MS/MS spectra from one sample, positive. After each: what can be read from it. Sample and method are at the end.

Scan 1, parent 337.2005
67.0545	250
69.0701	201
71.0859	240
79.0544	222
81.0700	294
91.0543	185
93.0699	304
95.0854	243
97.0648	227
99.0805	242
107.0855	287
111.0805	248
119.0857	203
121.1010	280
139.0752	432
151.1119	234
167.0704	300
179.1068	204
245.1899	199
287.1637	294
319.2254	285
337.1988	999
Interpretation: No annotation. Retention time: 289 s.

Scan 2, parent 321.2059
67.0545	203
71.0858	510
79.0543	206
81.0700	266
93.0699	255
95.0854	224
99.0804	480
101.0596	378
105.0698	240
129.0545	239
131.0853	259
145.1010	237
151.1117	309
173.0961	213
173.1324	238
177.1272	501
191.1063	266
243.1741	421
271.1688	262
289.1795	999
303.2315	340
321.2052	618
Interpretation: Ion C19H29O4+, likely [M+H]+ of C19H28O4; structure open. Estimated probability 0.82. Retention time: 290 s.
Candidates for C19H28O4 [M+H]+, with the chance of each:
CCCCCC(=O)C=CC1C=CC(=O)C1CCCCC(=O)OC, p=0.19
something else, p=0.81
Peaks:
m/z 67.0545 C5H7+
m/z 71.0858 C5H11+
m/z 79.0543 C6H7+
m/z 81.0700 C6H9+
m/z 93.0699 C7H9+
m/z 95.0854 C7H11+
m/z 99.0804 C6H11O+
m/z 101.0596 C5H9O2+
m/z 105.0698 C8H9+
m/z 129.0545 C6H9O3+
m/z 131.0853 C10H11+
m/z 145.1010 C11H13+
m/z 151.1117 C10H15O+
m/z 173.0961 C12H13O+
m/z 173.1324 C13H17+
m/z 177.1272 C12H17O+
m/z 191.1063 C12H15O2+
m/z 243.1741 C17H23O+ (C2H6O3 lost)
m/z 271.1688 C18H23O2+ (CH6O2 lost)
m/z 289.1795 C18H25O3+ (CH4O lost)
m/z 321.2052 precursor

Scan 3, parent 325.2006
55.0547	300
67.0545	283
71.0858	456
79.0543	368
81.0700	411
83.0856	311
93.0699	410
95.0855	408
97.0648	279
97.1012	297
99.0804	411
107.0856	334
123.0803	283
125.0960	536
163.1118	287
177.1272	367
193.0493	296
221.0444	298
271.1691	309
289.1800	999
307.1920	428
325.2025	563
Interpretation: Best ion formula, uncertain: C18H29O5+. Estimated probability 0.80. Retention time: 291 s.
Peaks:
m/z 55.0547 C4H7+
m/z 67.0545 C5H7+
m/z 71.0858 C5H11+
m/z 79.0543 C6H7+
m/z 81.0700 C6H9+
m/z 83.0856 C6H11+
m/z 93.0699 C7H9+
m/z 95.0855 C7H11+
m/z 97.0648 C6H9O+
m/z 97.1012 C7H13+
m/z 99.0804 C6H11O+
m/z 107.0856 C8H11+
m/z 123.0803 C8H11O+
m/z 125.0960 C8H13O+
m/z 163.1118 C11H15O+
m/z 177.1272 C12H17O+
m/z 271.1691 C18H23O2+ (3 H2O lost)
m/z 289.1800 C18H25O3+ (2 H2O lost)
m/z 325.2025 precursor

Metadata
Source given for the study: environmental samples
Instrument: Q Exactive
Study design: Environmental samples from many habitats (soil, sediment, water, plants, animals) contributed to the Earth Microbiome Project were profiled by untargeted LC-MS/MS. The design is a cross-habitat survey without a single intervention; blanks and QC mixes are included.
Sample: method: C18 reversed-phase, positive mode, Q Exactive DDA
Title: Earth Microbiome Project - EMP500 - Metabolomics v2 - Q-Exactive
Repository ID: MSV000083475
